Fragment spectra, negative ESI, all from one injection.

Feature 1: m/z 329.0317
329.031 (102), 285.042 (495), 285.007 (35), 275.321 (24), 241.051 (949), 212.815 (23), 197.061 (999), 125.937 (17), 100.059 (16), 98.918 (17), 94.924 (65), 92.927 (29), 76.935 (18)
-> Ion C16H9O8-, likely [M-H]- of C16H10O8; structure open. Class: Carboxylic acids and derivatives. Confidence 0.99. Retention 0.8 min. Energy setting: 25.
Peak formulas, by exact mass: m/z 329.031 C16H9O8- precursor | m/z 285.042 C15H9O6- (CO2 lost) | m/z 241.051 C14H9O4- (C2O4 lost) | m/z 197.061 C13H9O2-
Chance of each structure for C16H10O8 [M-H]-: 4-(3,4-dicarboxyphenyl)phthalic acid, O=C(O)c1ccc(-c2ccc(C(=O)O)c(C(=O)O)c2)cc1C(=O)O 0.30 | 5-(3,5-dicarboxyphenyl)benzene-1,3-dicarboxylic acid, O=C(O)c1cc(C(=O)O)cc(-c2cc(C(=O)O)cc(C(=O)O)c2)c1 0.15 | not listed 0.55

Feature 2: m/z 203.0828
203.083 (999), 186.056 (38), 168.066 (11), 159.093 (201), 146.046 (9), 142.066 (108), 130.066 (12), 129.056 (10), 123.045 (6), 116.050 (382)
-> Best structure, with high confidence: Tryptophan, NC(Cc1c[nH]c2ccccc12)C(=O)O (C11H12N2O2, [M-H]-). Class: Indoles and derivatives. Confidence 0.97. Retention 0.8 min. Energy setting: 25.
Peak formulas, by exact mass: m/z 203.083 C11H11N2O2- precursor | m/z 186.056 C11H8NO2- (NH3 lost) | m/z 159.093 C10H11N2- (CO2 lost) | m/z 142.066 C10H8N- (CH3NO2 lost) | m/z 116.050 C8H6N- (*c1c[nH]c2ccccc12)
Chance of each structure for C11H12N2O2 [M-H]-: Tryptophan, NC(Cc1c[nH]c2ccccc12)C(=O)O 0.97 | not listed 0.03

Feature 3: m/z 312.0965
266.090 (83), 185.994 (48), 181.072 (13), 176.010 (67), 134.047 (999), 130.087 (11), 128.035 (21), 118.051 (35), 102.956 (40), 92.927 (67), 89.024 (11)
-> Ion formula C11H14N5O6-; adduct and structure open. Class: Purine nucleosides. Confidence 1.00. Retention 0.8 min. Energy setting: 25.
Peak formulas, by exact mass: m/z 266.090 C10H12N5O4- (CH2O2 lost)

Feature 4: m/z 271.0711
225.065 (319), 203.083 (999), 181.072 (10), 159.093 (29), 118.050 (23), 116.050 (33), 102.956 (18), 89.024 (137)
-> Ion formula C12H12N2NaO4-; adduct and structure open. Class: Indoles and derivatives. Another ion of the same compound would help confirm this. Confidence 0.96. Retention 0.9 min. Energy setting: 25.
Peak formulas, by exact mass: m/z 225.065 C11H10N2NaO2- (CH2O2 lost) | m/z 203.083 C11H11N2O2- (CHNaO2 lost)

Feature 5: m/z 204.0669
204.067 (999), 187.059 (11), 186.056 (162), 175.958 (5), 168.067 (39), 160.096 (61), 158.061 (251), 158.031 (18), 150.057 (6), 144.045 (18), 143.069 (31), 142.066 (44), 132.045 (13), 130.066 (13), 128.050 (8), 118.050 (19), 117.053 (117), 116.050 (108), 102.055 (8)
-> Ion formula C11H10NO3-; adduct and structure open. Class: Indoles and derivatives. Confidence 0.92. Retention 0.9 min. Energy setting: 25.
Peak formulas, by exact mass: m/z 204.067 C11H10NO3- precursor | m/z 186.056 C11H8NO2- (H2O lost) | m/z 158.061 C10H8NO- (CH2O2 lost) | m/z 132.045 C8H6NO- (C3H4O2 lost) | m/z 116.050 C8H6N- (C3H4O3 lost)

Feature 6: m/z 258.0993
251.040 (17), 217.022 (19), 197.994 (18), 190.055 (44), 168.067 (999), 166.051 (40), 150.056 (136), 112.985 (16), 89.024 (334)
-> Ion formula C11H16NO6-; adduct and structure open. Confidence 0.95. Retention 0.9 min. Energy setting: 25.
Peak formulas, by exact mass: m/z 168.067 C8H10NO3- (C3H6O3 lost) | m/z 150.056 C8H8NO2-

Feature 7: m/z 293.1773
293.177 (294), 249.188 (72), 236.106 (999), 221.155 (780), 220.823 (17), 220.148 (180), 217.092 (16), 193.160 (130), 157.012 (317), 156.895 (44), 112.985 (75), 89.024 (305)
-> Ion C17H25O4-, likely [M-H]- of C17H26O4; structure open. Confidence 0.97. Retention 1.1 min. Energy setting: 25.
Peak formulas, by exact mass: m/z 293.177 C17H25O4- precursor | m/z 236.106 C13H16O4-• | m/z 221.155 C14H21O2- (C3H4O2 lost) | m/z 220.148 C14H20O2-• | m/z 193.160 C13H21O-

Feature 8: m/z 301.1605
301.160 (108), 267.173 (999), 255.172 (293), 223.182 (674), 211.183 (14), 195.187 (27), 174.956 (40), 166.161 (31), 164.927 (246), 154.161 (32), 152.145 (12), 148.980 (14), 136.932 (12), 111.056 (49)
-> Ion formula C14H25N2O3S-; adduct and structure open. Class: Carboxylic acids and derivatives. Confidence 0.97. Retention 1.1 min. Energy setting: 25.
Peak formulas, by exact mass: m/z 301.160 C14H25N2O3S- precursor | m/z 267.173 C14H23N2O3- (H2S lost) | m/z 255.172 C13H23N2O3- (CH2S lost) | m/z 223.182 C13H23N2O- (CH2O2S lost)

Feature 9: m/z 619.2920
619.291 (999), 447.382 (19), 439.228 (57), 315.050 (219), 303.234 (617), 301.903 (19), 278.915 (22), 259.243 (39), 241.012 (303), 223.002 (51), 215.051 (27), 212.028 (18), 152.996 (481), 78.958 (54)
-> Lipid: LPI 20:4 (C29H49O12P, [M-H]-). The chain is known only by its carbons and double bonds. Retention 1.2 min. Energy setting: 25.
Peak formulas, by exact mass: m/z 619.291 C29H48O12P- precursor | m/z 439.228 C23H36O6P- | m/z 315.050 C9H16O10P- | m/z 303.234 C20H31O2- | m/z 259.243 C19H31- | m/z 241.012 C6H10O8P- | m/z 223.002 C6H8O7P- | m/z 152.996 C3H6O5P-

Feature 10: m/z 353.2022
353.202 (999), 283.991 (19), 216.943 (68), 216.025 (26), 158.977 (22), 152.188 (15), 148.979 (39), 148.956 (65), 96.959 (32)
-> No confident match or formula. Retention 1.2 min. Energy setting: 25.

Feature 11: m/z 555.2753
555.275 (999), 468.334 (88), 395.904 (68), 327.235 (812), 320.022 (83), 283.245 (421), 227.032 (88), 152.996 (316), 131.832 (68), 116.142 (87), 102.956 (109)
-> LPG 22:6, C28H45O9P, [M-H]-; lysophosphatidylglycerol by its class-specific fragments. Retention 1.2 min. Energy setting: 25.
Peak formulas, by exact mass: m/z 555.275 C28H44O9P- precursor | m/z 327.235 C22H31O2- | m/z 283.245 C21H31- | m/z 152.996 C3H6O5P-

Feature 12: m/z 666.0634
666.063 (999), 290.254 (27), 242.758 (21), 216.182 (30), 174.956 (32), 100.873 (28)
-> No confident match or formula. Retention 1.3 min. Energy setting: 25.

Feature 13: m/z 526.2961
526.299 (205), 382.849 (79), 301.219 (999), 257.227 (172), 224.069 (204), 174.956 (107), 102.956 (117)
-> Ion formula C27H45NO7P-; adduct and structure open. Class: Glycerophospholipids. Confidence 0.99. Retention 1.3 min. Energy setting: 25.
Peak formulas, by exact mass: m/z 526.299 C27H45NO7P- precursor | m/z 301.219 C20H29O2- | m/z 224.069 C7H15NO5P-

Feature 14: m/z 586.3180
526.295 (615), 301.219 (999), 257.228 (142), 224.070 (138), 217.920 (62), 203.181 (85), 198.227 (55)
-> [M+HCOO]- of LPC 20:5, C28H48NO7P (rule-based lipid annotation). Retention 1.3 min. Energy setting: 25.
Peak formulas, by exact mass: m/z 526.295 C27H45NO7P- (C2H4O2 lost) | m/z 301.219 C20H29O2- | m/z 257.228 C19H29- | m/z 224.070 C7H15NO5P- | m/z 203.181 C15H23-

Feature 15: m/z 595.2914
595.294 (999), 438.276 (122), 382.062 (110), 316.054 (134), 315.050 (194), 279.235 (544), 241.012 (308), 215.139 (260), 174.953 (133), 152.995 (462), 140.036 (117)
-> Fragments are those of a lysophosphatidylinositol. Mass fits LPI 18:2, C27H49O12P, as [M-H]-. Retention 1.3 min. Energy setting: 25.
Peak formulas, by exact mass: m/z 595.294 C27H48O12P- precursor | m/z 315.050 C9H16O10P- | m/z 241.012 C6H10O8P- | m/z 152.995 C3H6O5P-

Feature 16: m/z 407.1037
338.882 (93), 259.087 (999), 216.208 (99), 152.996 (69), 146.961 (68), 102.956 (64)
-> No annotation. Retention 1.3 min. Energy setting: 25.

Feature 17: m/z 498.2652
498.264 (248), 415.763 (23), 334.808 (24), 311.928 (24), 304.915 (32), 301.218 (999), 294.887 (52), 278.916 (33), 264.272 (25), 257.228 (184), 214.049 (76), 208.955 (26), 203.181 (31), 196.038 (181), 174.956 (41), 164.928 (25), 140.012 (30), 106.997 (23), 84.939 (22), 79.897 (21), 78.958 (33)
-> LPE 20:5, C25H42NO7P, [M-H]-; lysophosphatidylethanolamine by its class-specific fragments. Retention 1.3 min. Energy setting: 25.
Peak formulas, by exact mass: m/z 498.264 C25H41NO7P- precursor | m/z 301.218 C20H29O2- | m/z 257.228 C19H29- | m/z 214.049 C5H13NO6P- | m/z 196.038 C5H11NO5P-

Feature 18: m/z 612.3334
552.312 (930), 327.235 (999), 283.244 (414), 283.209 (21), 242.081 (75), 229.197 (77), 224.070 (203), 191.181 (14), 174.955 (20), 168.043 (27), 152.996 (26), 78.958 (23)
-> lysophosphatidylcholine; LPC 22:6; C30H50NO7P; [M+HCOO]-. Retention 1.4 min. Energy setting: 25.
Peak formulas, by exact mass: m/z 552.312 C29H47NO7P- (C2H4O2 lost) | m/z 327.235 C22H31O2- | m/z 283.244 C21H31- | m/z 242.081 C7H17NO6P- | m/z 229.197 C17H25- | m/z 224.070 C7H15NO5P-

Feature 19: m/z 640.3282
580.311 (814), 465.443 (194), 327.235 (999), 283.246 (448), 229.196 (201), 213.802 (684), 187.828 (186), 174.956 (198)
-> Not annotated. Retention 1.4 min. Energy setting: 25.

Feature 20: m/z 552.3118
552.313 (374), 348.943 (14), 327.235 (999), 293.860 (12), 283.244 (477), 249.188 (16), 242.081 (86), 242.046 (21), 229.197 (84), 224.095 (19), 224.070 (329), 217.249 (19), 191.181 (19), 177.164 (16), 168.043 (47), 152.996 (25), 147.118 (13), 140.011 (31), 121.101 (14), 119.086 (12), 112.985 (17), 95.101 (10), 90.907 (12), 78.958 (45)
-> Ion formula C29H47NO7P-; adduct and structure open. Class: Glycerophospholipids. Confidence 0.97. Retention 1.4 min. Energy setting: 25.
Peak formulas, by exact mass: m/z 552.313 C29H47NO7P- precursor | m/z 327.235 C22H31O2- | m/z 283.244 C21H31- | m/z 242.081 C7H17NO6P- | m/z 229.197 C17H25- | m/z 224.070 C7H15NO5P- | m/z 168.043 C4H11NO4P-

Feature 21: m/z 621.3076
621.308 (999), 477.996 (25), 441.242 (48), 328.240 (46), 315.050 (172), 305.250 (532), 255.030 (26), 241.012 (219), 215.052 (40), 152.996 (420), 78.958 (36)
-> Lipid: LPI 20:3 (C29H51O12P, [M-H]-). Retention 1.4 min. Energy setting: 25.
Peak formulas, by exact mass: m/z 621.308 C29H50O12P- precursor | m/z 441.242 C23H38O6P- | m/z 315.050 C9H16O10P- | m/z 305.250 C20H33O2- | m/z 241.012 C6H10O8P- | m/z 152.996 C3H6O5P-

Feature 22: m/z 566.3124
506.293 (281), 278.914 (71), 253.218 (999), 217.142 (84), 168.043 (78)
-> Ion C26H49NO10P-, likely [M+HCOO]- of C25H48NO8P; structure open. Class: Glycerophospholipids. Confidence 0.98. Retention 1.4 min. Energy setting: 25.
Peak formulas, by exact mass: m/z 253.218 C16H29O2- | m/z 168.043 C4H11NO4P-
Chance of each structure for C25H48NO8P [M+HCOO]-: CCCCCCC=CCCCCCCCC(=O)OCC(COP(=O)([O-])OCC[N+](C)(C)C)OC=O (in silico) 0.05 | CCCCCCC=CCCCCCCCC(=O)OC(COC=O)COP(=O)([O-])OCC[N+](C)(C)C (in silico) 0.05 | not listed 0.90

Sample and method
Organism: Homo sapiens
Instrument: ABI Sciex 6600 TripleTOF
Genotype: wild type
Material: Cultured cells
Strain: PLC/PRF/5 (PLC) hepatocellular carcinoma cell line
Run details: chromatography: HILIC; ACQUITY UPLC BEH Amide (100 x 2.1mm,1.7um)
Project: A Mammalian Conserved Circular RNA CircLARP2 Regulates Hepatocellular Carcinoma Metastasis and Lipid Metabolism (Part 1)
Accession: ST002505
